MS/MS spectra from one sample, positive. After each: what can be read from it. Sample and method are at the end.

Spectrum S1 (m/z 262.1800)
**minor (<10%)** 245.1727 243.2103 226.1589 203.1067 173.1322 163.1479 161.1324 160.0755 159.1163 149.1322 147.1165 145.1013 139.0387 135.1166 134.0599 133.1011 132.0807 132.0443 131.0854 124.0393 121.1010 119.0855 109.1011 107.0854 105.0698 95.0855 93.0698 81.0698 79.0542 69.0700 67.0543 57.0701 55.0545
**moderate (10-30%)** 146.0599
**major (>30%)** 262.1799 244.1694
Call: Composition C16H24NO2+; not identified further. Eluted at 6.4 min.
Peak assignments: 81.0698: C6H9+ (loss of C10H15NO2); 95.0855: C7H11+ (loss of C9H13NO2); 146.0599: C9H8NO+ (loss of C7H16O); 160.0755: C10H10NO+ (loss of C6H14O); 244.1694: C16H22NO+ (loss of H2O); 262.1799: C16H24NO2+ precursor

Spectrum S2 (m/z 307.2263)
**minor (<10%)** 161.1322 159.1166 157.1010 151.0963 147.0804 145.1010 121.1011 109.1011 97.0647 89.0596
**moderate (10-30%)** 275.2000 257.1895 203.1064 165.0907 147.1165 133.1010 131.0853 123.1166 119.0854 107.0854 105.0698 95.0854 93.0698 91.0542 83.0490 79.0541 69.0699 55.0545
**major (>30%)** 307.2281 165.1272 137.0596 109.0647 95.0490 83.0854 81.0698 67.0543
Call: Composition C19H31O3+; not identified further. Eluted at 6.5 min.
Peak assignments: 55.0545: C4H7+; 67.0543: C5H7+; 69.0699: C5H9+; 79.0541: C6H7+; 81.0698: C6H9+; 83.0490: C5H7O+; 83.0854: C6H11+; 91.0542: C7H7+; 93.0698: C7H9+; 95.0490: C6H7O+; 95.0854: C7H11+; 97.0647: C6H9O+; 105.0698: C8H9+; 107.0854: C8H11+; 109.0647: C7H9O+ (loss of C12H22O2); 109.1011: C8H13+ (loss of C11H18O3); 119.0854: C9H11+ (loss of C10H20O3); 123.1166: C9H15+ (loss of C10H16O3); 131.0853: C10H11+ (loss of C9H20O3); 133.1010: C10H13+ (loss of C9H18O3); 137.0596: C8H9O2+ (loss of C11H22O); 145.1010: C11H13+ (loss of C8H18O3); 147.0804: C10H11O+ (loss of C9H20O2); 147.1165: C11H15+ (loss of C8H16O3); 157.1010: C12H13+ (loss of C7H18O3); 159.1166: C12H15+ (loss of C7H16O3); 161.1322: C12H17+ (loss of C7H14O3); 165.0907: C10H13O2+ (loss of C9H18O); 165.1272: C11H17O+ (loss of C8H14O2); 257.1895: C18H25O+ (loss of CH6O2); 275.2000: C18H27O2+ (loss of CH4O); 307.2281: C19H31O3+ precursor

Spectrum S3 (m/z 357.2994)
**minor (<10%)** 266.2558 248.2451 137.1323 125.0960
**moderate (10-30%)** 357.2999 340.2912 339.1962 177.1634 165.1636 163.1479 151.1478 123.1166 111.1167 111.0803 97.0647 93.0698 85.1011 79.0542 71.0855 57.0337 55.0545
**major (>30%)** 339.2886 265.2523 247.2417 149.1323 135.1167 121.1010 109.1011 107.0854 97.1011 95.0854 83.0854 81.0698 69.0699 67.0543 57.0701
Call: MG 18:1, C21H40O4, [M+H]+ (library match). Eluted at 6.4 min.
Peak assignments: 55.0545: C4H7+; 57.0337: C3H5O+; 57.0701: C4H9+; 67.0543: C5H7+; 69.0699: C5H9+; 71.0855: C5H11+; 79.0542: C6H7+; 81.0698: C6H9+; 83.0854: C6H11+; 85.1011: C6H13+; 93.0698: C7H9+; 95.0854: C7H11+; 97.0647: C6H9O+; 97.1011: C7H13+; 107.0854: C8H11+; 109.1011: C8H13+; 111.0803: C7H11O+; 111.1167: C8H15+; 123.1166: C9H15+; 125.0960: C8H13O+; 135.1167: C10H15+; 137.1323: C10H17+; 149.1323: C11H17+; 151.1478: C11H19+; 163.1479: C12H19+ (loss of C9H22O4); 165.1636: C12H21+ (loss of C9H20O4); 177.1634: C13H21+ (loss of C8H20O4); 247.2417: C18H31+ (loss of C3H10O4); 265.2523: C18H33O+ (loss of C3H8O3); 339.2886: C21H39O3+ (loss of H2O); 357.2999: C21H41O4+ precursor

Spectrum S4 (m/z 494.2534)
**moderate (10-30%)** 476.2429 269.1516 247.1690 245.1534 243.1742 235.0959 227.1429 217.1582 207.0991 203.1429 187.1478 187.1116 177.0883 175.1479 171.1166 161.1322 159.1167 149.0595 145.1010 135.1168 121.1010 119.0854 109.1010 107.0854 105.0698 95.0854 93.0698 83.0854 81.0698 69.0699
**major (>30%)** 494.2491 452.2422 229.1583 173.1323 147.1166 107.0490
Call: Not annotated. Eluted at 6.2 min.

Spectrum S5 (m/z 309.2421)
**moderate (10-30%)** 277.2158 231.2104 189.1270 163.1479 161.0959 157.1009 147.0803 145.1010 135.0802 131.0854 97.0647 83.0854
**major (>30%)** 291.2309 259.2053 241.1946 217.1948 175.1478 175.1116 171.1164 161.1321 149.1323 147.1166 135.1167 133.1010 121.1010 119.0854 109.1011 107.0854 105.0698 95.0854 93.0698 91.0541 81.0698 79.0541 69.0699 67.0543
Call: Composition C19H33O3+; not identified further. Eluted at 6.1 min.
Peak assignments: 67.0543: C5H7+; 69.0699: C5H9+; 79.0541: C6H7+; 81.0698: C6H9+; 83.0854: C6H11+; 91.0541: C7H7+; 93.0698: C7H9+; 95.0854: C7H11+; 97.0647: C6H9O+; 105.0698: C8H9+; 107.0854: C8H11+; 109.1011: C8H13+; 119.0854: C9H11+ (loss of C10H22O3); 131.0854: C10H11+ (loss of C9H22O3); 133.1010: C10H13+ (loss of C9H20O3); 135.0802: C9H11O+ (loss of C10H22O2); 135.1167: C10H15+ (loss of C9H18O3); 145.1010: C11H13+ (loss of C8H20O3); 147.0803: C10H11O+ (loss of C9H22O2); 147.1166: C11H15+ (loss of C8H18O3); 149.1323: C11H17+ (loss of C8H16O3); 157.1009: C12H13+ (loss of C7H20O3); 161.0959: C11H13O+ (loss of C8H20O2); 161.1321: C12H17+ (loss of C7H16O3); 163.1479: C12H19+ (loss of C7H14O3); 175.1478: C13H19+ (loss of C6H14O3); 217.1948: C16H25+ (loss of C3H8O3); 231.2104: C17H27+ (loss of C2H6O3); 241.1946: C18H25+ (loss of CH8O3); 259.2053: C18H27O+ (loss of CH6O2); 277.2158: C18H29O2+ (loss of CH4O); 291.2309: C19H31O2+ (loss of H2O)

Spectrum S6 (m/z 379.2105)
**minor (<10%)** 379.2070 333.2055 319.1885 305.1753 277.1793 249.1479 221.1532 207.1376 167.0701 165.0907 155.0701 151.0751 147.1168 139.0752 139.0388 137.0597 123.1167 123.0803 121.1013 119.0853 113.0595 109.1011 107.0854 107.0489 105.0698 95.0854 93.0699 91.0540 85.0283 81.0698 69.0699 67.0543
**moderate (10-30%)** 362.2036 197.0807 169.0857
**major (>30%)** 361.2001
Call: Likely formula C21H30O6 ([M+H]+, ion C21H31O6+). Eluted at 6.4 min.
Peak assignments: 67.0543: C5H7+; 81.0698: C6H9+; 95.0854: C7H11+; 123.0803: C8H11O+; 137.0597: C8H9O2+; 139.0752: C8H11O2+; 151.0751: C9H11O2+; 155.0701: C8H11O3+; 167.0701: C9H11O3+; 169.0857: C9H13O3+; 197.0807: C10H13O4+ (loss of C11H18O2); 207.1376: C13H19O2+ (loss of C8H12O4); 249.1479: C15H21O3+ (loss of C6H10O3); 277.1793: C17H25O3+ (loss of C4H6O3); 361.2001: C21H29O5+ (loss of H2O); 379.2070: C21H31O6+ precursor

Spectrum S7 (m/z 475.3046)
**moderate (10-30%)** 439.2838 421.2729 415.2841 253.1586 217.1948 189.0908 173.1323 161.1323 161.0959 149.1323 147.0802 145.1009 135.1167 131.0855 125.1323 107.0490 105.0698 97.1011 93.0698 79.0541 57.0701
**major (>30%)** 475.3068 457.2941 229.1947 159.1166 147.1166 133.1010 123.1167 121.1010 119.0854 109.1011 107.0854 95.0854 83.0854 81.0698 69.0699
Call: Composition C28H43O6+; not identified further. Eluted at 6.4 min.
Peak assignments: 57.0701: C4H9+; 69.0699: C5H9+; 79.0541: C6H7+; 81.0698: C6H9+; 83.0854: C6H11+; 93.0698: C7H9+; 95.0854: C7H11+; 97.1011: C7H13+; 105.0698: C8H9+; 107.0490: C7H7O+; 107.0854: C8H11+; 109.1011: C8H13+; 119.0854: C9H11+; 123.1167: C9H15+; 125.1323: C9H17+; 131.0855: C10H11+; 133.1010: C10H13+; 135.1167: C10H15+; 145.1009: C11H13+; 147.0802: C10H11O+; 147.1166: C11H15+; 149.1323: C11H17+; 159.1166: C12H15+; 161.0959: C11H13O+; 161.1323: C12H17+; 173.1323: C13H17+; 189.0908: C12H13O2+; 217.1948: C16H25+; 229.1947: C17H25+; 253.1586: C18H21O+; 415.2841: C26H39O4+ (loss of C2H4O2); 421.2729: C28H37O3+ (loss of 3 H2O); 439.2838: C28H39O4+ (loss of 2 H2O); 457.2941: C28H41O5+ (loss of H2O); 475.3068: C28H43O6+ precursor

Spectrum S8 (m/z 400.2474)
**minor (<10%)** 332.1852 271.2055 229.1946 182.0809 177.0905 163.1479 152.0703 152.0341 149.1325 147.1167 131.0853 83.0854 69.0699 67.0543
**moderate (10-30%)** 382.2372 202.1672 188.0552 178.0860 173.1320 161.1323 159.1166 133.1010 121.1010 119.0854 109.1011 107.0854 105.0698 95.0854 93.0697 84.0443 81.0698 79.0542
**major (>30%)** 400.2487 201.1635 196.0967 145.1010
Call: Level 3: C24H33NO4 | [M+H]+ | Altersetin or isomer | CC=CC=CC1C=CC2CC(C)CCC2C1(C)C(O)=C1C(=O)C(C(C)O)N=C1O The spectrum does not separate it from CC=CC=CC1C=CC2CC(C)CCC2C1(C)C(=O)c1c(O)[nH]c(C(C)O)c1O. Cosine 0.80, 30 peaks. Eluted at 6.2 min.
Peak assignments: 79.0542: C6H7+; 81.0698: C6H9+; 84.0443: C4H6NO+; 93.0697: C7H9+; 95.0854: C7H11+; 105.0698: C8H9+; 107.0854: C8H11+; 109.1011: C8H13+; 119.0854: C9H11+; 131.0853: C10H11+; 133.1010: C10H13+; 145.1010: C11H13+; 147.1167: C11H15+; 152.0341: C7H6NO3+; 152.0703: C8H10NO2+; 159.1166: C12H15+; 161.1323: C12H17+; 163.1479: C12H19+; 173.1320: C13H17+; 178.0860: C10H12NO2+; 182.0809: C9H12NO3+; 196.0967: C10H14NO3+; 201.1635: C15H21+ (loss of C9H13NO4); 332.1852: C19H26NO4+ (loss of C5H8); 382.2372: C24H32NO3+ (loss of H2O); 400.2487: C24H34NO4+ precursor

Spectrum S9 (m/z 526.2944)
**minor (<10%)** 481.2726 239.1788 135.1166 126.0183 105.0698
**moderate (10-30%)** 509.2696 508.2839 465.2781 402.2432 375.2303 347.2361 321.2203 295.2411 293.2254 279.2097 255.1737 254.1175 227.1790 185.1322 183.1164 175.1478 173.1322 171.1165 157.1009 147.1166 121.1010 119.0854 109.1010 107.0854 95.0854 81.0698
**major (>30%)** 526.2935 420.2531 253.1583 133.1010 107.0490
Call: Composition C34H40NO4+; not identified further. This ion alone may not settle the call. Eluted at 6.2 min.
Peak assignments: 81.0698: C6H9+; 95.0854: C7H11+; 105.0698: C8H9+; 107.0490: C7H7O+; 107.0854: C8H11+; 109.1010: C8H13+; 119.0854: C9H11+; 126.0183: C5H4NO3+; 133.1010: C10H13+; 135.1166: C10H15+; 147.1166: C11H15+; 157.1009: C12H13+; 171.1165: C13H15+; 173.1322: C13H17+; 175.1478: C13H19+; 183.1164: C14H15+; 185.1322: C14H17+; 227.1790: C17H23+; 239.1788: C18H23+; 253.1583: C18H21O+; 254.1175: C16H16NO2+; 255.1737: C18H23O+; 279.2097: C21H27+; 293.2254: C22H29+; 295.2411: C22H31+; 321.2203: C23H29O+; 347.2361: C25H31O+ (loss of C9H9NO3); 375.2303: C26H31O2+ (loss of C8H9NO2); 402.2432: C27H32NO2+ (loss of C7H8O2); 420.2531: C27H34NO3+ (loss of C7H6O); 465.2781: C33H37O2+ (loss of CH3NO2); 481.2726: C33H37O3+ (loss of CH3NO); 508.2839: C34H38NO3+ (loss of H2O); 509.2696: C34H37O4+ (loss of NH3); 526.2935: C34H40NO4+ precursor

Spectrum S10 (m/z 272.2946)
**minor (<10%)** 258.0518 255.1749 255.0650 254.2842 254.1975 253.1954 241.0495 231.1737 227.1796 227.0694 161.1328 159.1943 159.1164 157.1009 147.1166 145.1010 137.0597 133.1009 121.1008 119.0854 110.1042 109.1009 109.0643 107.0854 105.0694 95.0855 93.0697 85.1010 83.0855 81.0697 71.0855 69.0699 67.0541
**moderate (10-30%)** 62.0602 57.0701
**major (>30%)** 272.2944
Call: Likely formula C17H37NO ([M+H]+, ion C17H38NO+). Eluted at 6.1 min.
Possible structures for C17H37NO [M+H]+ (probability): CCCCCCCCCCCCCC(C)NCCO (in silico), p=0.12; 2-pentadecoxyethanamine, CCCCCCCCCCCCCCCOCCN, p=0.10; not listed, p=0.78
Peak assignments: 57.0701: C4H9+; 62.0602: C2H8NO+; 67.0541: C5H7+; 69.0699: C5H9+; 71.0855: C5H11+; 81.0697: C6H9+ (loss of C11H29NO); 85.1010: C6H13+ (loss of C11H25NO); 95.0855: C7H11+ (loss of C10H27NO); 109.1009: C8H13+ (loss of C9H25NO); 272.2944: C17H38NO+ precursor

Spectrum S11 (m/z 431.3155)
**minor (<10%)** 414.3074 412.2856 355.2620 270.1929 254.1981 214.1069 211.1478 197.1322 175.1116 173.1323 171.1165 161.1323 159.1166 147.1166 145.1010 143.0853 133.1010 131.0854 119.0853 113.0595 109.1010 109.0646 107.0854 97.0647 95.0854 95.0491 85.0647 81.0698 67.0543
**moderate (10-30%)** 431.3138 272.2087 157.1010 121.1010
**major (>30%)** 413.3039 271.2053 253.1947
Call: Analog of diosgenin (CC1CCC2(OC1)OC1CC3C4CC=C5CC(O)CCC5(C)C4CCC3(C)C1C2C); mass difference +15.9949, +O. So [M+H]+ of C27H42O4. Treat the relationship as a lead only. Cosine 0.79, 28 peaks. Eluted at 6.3 min.
Peak assignments: 81.0698: C6H9+; 95.0491: C6H7O+; 95.0854: C7H11+; 97.0647: C6H9O+; 107.0854: C8H11+; 109.0646: C7H9O+; 109.1010: C8H13+; 119.0853: C9H11+; 131.0854: C10H11+; 133.1010: C10H13+; 143.0853: C11H11+; 145.1010: C11H13+; 147.1166: C11H15+; 157.1010: C12H13+; 159.1166: C12H15+; 161.1323: C12H17+; 171.1165: C13H15+; 173.1323: C13H17+; 175.1116: C12H15O+; 197.1322: C15H17+; 211.1478: C16H19+; 253.1947: C19H25+ (loss of C8H18O4); 271.2053: C19H27O+ (loss of C8H16O3); 431.3138: C27H43O4+ precursor

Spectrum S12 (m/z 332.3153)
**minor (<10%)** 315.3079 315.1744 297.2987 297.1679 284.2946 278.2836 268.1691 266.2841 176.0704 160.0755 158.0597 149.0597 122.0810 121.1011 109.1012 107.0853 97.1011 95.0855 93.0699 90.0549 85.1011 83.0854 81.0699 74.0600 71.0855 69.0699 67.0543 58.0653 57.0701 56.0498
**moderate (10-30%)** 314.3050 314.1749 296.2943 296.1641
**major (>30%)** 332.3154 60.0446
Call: Likely formula C19H41NO3 ([M+H]+, ion C19H42NO3+). Eluted at 6.2 min.
Peak assignments: 56.0498: C3H6N+; 57.0701: C4H9+; 60.0446: C2H6NO+; 69.0699: C5H9+; 71.0855: C5H11+; 74.0600: C3H8NO+; 81.0699: C6H9+; 83.0854: C6H11+; 95.0855: C7H11+; 122.0810: C4H12NO3+; 296.2943: C19H38NO+ (loss of 2 H2O); 314.3050: C19H40NO2+ (loss of H2O); 332.3154: C19H42NO3+ precursor

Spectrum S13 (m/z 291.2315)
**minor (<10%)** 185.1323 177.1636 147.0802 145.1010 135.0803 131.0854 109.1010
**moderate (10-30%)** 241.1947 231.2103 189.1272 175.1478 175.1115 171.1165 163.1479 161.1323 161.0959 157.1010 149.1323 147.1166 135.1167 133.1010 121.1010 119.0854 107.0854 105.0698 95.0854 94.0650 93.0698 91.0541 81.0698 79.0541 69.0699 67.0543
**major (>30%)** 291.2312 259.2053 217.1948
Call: Composition C19H31O2+; not identified further. Eluted at 6.1 min.
Peak assignments: 67.0543: C5H7+; 69.0699: C5H9+; 79.0541: C6H7+; 81.0698: C6H9+; 91.0541: C7H7+; 93.0698: C7H9+ (loss of C12H22O2); 95.0854: C7H11+ (loss of C12H20O2); 105.0698: C8H9+ (loss of C11H22O2); 107.0854: C8H11+ (loss of C11H20O2); 109.1010: C8H13+ (loss of C11H18O2); 119.0854: C9H11+ (loss of C10H20O2); 131.0854: C10H11+ (loss of C9H20O2); 133.1010: C10H13+ (loss of C9H18O2); 135.0803: C9H11O+ (loss of C10H20O); 135.1167: C10H15+ (loss of C9H16O2); 145.1010: C11H13+ (loss of C8H18O2); 147.0802: C10H11O+ (loss of C9H20O); 147.1166: C11H15+ (loss of C8H16O2); 149.1323: C11H17+ (loss of C8H14O2); 157.1010: C12H13+ (loss of C7H18O2); 161.0959: C11H13O+ (loss of C8H18O); 161.1323: C12H17+ (loss of C7H14O2); 163.1479: C12H19+ (loss of C7H12O2); 175.1115: C12H15O+ (loss of C7H16O); 175.1478: C13H19+ (loss of C6H12O2); 177.1636: C13H21+ (loss of C6H10O2); 189.1272: C13H17O+ (loss of C6H14O); 217.1948: C16H25+ (loss of C3H6O2); 231.2103: C17H27+ (loss of C2H4O2); 241.1947: C18H25+ (loss of CH6O2); 259.2053: C18H27O+ (loss of CH4O); 291.2312: C19H31O2+ precursor

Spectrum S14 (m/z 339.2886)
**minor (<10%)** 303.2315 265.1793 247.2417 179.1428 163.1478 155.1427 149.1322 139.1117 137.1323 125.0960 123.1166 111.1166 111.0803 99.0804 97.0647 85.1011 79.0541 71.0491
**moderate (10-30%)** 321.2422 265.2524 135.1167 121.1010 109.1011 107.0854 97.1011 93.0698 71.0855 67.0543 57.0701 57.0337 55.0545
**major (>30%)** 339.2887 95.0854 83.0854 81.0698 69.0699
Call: Composition C21H39O3+; not identified further. Eluted at 6.4 min.
Peak assignments: 55.0545: C4H7+; 57.0337: C3H5O+; 57.0701: C4H9+; 67.0543: C5H7+; 69.0699: C5H9+; 71.0491: C4H7O+; 71.0855: C5H11+; 79.0541: C6H7+; 81.0698: C6H9+; 83.0854: C6H11+; 85.1011: C6H13+; 93.0698: C7H9+; 95.0854: C7H11+; 97.0647: C6H9O+; 97.1011: C7H13+; 99.0804: C6H11O+; 107.0854: C8H11+; 109.1011: C8H13+; 111.0803: C7H11O+; 111.1166: C8H15+; 123.1166: C9H15+; 125.0960: C8H13O+; 135.1167: C10H15+; 137.1323: C10H17+; 139.1117: C9H15O+; 149.1322: C11H17+ (loss of C10H22O3); 155.1427: C10H19O+ (loss of C11H20O2); 163.1478: C12H19+ (loss of C9H20O3); 179.1428: C12H19O+ (loss of C9H20O2); 247.2417: C18H31+ (loss of C3H8O3); 265.2524: C18H33O+ (loss of C3H6O2); 339.2887: C21H39O3+ precursor

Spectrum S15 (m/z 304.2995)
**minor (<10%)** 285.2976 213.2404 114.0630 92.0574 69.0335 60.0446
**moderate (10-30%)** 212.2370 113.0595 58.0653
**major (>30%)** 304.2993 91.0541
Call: Benzododecinium, CCCCCCCCCCCC[N+](C)(C)Cc1ccccc1 or a close isomer (C21H38N, [M]+). Eluted at 6.4 min.
Possible structures for C21H38N [M]+ (probability): Benzododecinium, CCCCCCCCCCCC[N+](C)(C)Cc1ccccc1, p=0.97; not listed, p=0.03
Peak assignments: 58.0653: C3H8N+; 91.0541: C7H7+; 212.2370: C14H30N+ (loss of C7H8); 304.2993: C21H38N+ precursor

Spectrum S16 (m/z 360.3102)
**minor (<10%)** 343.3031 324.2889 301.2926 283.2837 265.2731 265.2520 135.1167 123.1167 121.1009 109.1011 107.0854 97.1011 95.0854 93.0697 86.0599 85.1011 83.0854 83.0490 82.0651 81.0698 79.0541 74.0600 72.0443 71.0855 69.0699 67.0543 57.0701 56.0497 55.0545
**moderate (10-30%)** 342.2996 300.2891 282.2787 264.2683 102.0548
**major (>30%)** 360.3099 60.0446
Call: Lipid Cer 20:0;O3 (C20H41NO4, [M+H]+), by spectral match. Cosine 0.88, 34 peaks. Eluted at 6.2 min.
Peak assignments: 55.0545: C4H7+; 56.0497: C3H6N+; 57.0701: C4H9+; 60.0446: C2H6NO+; 67.0543: C5H7+; 69.0699: C5H9+; 71.0855: C5H11+; 72.0443: C3H6NO+; 74.0600: C3H8NO+; 79.0541: C6H7+; 81.0698: C6H9+; 82.0651: C5H8N+; 83.0490: C5H7O+; 83.0854: C6H11+; 85.1011: C6H13+; 86.0599: C4H8NO+; 93.0697: C7H9+; 95.0854: C7H11+; 97.1011: C7H13+; 102.0548: C4H8NO2+; 107.0854: C8H11+; 109.1011: C8H13+; 135.1167: C10H15+; 264.2683: C18H34N+ (loss of C2H8O4); 265.2520: C18H33O+ (loss of C2H9NO3); 282.2787: C18H36NO+ (loss of C2H6O3); 300.2891: C18H38NO2+ (loss of C2H4O2); 324.2889: C20H38NO2+ (loss of 2 H2O); 342.2996: C20H40NO3+ (loss of H2O); 360.3099: C20H42NO4+ precursor

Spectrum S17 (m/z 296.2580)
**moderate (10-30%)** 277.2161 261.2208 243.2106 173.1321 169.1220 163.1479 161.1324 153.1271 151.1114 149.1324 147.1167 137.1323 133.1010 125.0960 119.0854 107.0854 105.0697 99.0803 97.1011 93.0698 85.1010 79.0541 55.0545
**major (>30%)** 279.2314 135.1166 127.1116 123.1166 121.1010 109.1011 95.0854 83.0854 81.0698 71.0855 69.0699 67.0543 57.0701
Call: Composition C18H34NO2+; not identified further. Eluted at 6.4 min.
Peak assignments: 55.0545: C4H7+; 57.0701: C4H9+; 67.0543: C5H7+; 69.0699: C5H9+; 71.0855: C5H11+; 79.0541: C6H7+; 81.0698: C6H9+; 83.0854: C6H11+; 85.1010: C6H13+; 93.0698: C7H9+; 95.0854: C7H11+; 97.1011: C7H13+ (loss of C11H21NO2); 99.0803: C6H11O+ (loss of C12H23NO); 105.0697: C8H9+ (loss of C10H25NO2); 107.0854: C8H11+ (loss of C10H23NO2); 109.1011: C8H13+ (loss of C10H21NO2); 119.0854: C9H11+ (loss of C9H23NO2); 123.1166: C9H15+ (loss of C9H19NO2); 125.0960: C8H13O+ (loss of C10H21NO); 127.1116: C8H15O+ (loss of C10H19NO); 133.1010: C10H13+ (loss of C8H21NO2); 135.1166: C10H15+ (loss of C8H19NO2); 137.1323: C10H17+ (loss of C8H17NO2); 147.1167: C11H15+ (loss of C7H19NO2); 149.1324: C11H17+ (loss of C7H17NO2); 151.1114: C10H15O+ (loss of C8H19NO); 153.1271: C10H17O+ (loss of C8H17NO); 161.1324: C12H17+ (loss of C6H17NO2); 163.1479: C12H19+ (loss of C6H15NO2); 169.1220: C10H17O2+ (loss of C8H17N); 243.2106: C18H27+ (loss of 2 H2O + NH3); 261.2208: C18H29O+ (loss of H2O + NH3); 279.2314: C18H31O2+ (loss of NH3)

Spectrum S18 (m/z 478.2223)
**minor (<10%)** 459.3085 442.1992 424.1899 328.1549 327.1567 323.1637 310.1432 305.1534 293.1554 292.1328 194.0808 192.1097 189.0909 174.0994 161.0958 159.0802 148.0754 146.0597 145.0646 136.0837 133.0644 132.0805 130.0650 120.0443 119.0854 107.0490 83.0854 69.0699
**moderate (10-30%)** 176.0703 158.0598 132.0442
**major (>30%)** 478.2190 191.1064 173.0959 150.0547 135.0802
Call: Likely formula C28H31NO6 ([M+H]+, ion C28H32NO6+). Eluted at 6.3 min.
Possible structures for C28H31NO6 [M+H]+ (probability): CC(C)(c1ccc(OCC(O)CNc2ccccc2C(=O)O)cc1)c1ccc(OCC2CO2)cc1 (in silico), p=0.22; not listed, p=0.78
Peak assignments: 69.0699: C5H9+; 107.0490: C7H7O+; 120.0443: C7H6NO+; 130.0650: C9H8N+; 132.0442: C8H6NO+; 135.0802: C9H11O+; 148.0754: C9H10NO+; 150.0547: C8H8NO2+; 158.0598: C10H8NO+; 161.0958: C11H13O+; 173.0959: C12H13O+; 176.0703: C10H10NO2+; 189.0909: C12H13O2+; 191.1064: C12H15O2+; 194.0808: C10H12NO3+; 310.1432: C19H20NO3+ (loss of C9H12O3); 323.1637: C21H23O3+ (loss of C7H9NO3); 478.2190: C28H32NO6+ precursor

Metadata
Organism: Alternaria
Acquired on: Q Exactive
Sample metadata: method: C18 reverse phase, positive ESI, Q Exactive; extract: ethyl acetate; material: fungal culture extract; time: 3 weeks
Study: Chemical and Genetic Fungal Diversity
Repository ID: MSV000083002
